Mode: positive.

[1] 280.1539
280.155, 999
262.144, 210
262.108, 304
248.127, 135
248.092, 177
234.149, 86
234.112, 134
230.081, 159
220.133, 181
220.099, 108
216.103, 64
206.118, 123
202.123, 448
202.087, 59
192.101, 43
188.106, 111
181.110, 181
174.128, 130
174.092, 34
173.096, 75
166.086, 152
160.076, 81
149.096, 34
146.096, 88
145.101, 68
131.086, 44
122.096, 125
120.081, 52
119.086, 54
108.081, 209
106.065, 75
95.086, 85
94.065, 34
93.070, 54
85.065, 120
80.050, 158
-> Composition C15H22NO4+; not identified further. Possibly formed in the source. tR 4.4 min.
Peaks: 80.050 C5H6N+; 85.065 C5H9O+ loss of C10H13NO3; 93.070 C7H9+ loss of C8H13NO4; 94.065 C6H8N+ loss of C9H14O4; 95.086 C7H11+ loss of C8H11NO4; 106.065 C7H8N+ loss of C8H14O4; 108.081 C7H10N+ loss of C8H12O4; 119.086 C9H11+ loss of C6H11NO4; 120.081 C8H10N+ loss of C7H12O4; 122.096 C8H12N+ loss of C7H10O4; 131.086 C10H11+ loss of C5H11NO4; 146.096 C10H12N+ loss of C5H10O4; 149.096 C10H13O+ loss of C5H9NO3; 160.076 C10H10NO+ loss of C5H12O3; 166.086 C9H12NO2+ loss of C6H10O2; 173.096 C12H13O+ loss of C3H9NO3; 174.092 C11H12NO+ loss of C4H10O3; 174.128 C12H16N+ loss of C3H6O4; 181.110 C10H15NO2+•; 188.106 C12H14NO+ loss of C3H8O3; 192.101 C11H14NO2+ loss of C4H8O2; 202.087 C12H12NO2+ loss of C3H10O2; 202.123 C13H16NO+ loss of C2H6O3; 206.118 C12H16NO2+ loss of C3H6O2; 216.103 C13H14NO2+ loss of C2H8O2; 220.133 C13H18NO2+ loss of C2H4O2; 234.112 C13H16NO3+ loss of C2H6O; 234.149 C14H20NO2+ loss of CH2O2; 262.144 C15H20NO3+ loss of H2O; 280.155 precursor

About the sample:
Source given for the study: environmental samples
MS platform: Q Exactive
Preparation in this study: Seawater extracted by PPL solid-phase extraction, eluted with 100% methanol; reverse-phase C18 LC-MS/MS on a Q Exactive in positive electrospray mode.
This injection: extract: PPL solid-phase extraction, methanol elution; method: C18 reverse phase, positive ESI, Q Exactive; material: seawater dissolved organic matter; latitude and longitude as deposited: 34.85 N, 121.55 W
Dataset: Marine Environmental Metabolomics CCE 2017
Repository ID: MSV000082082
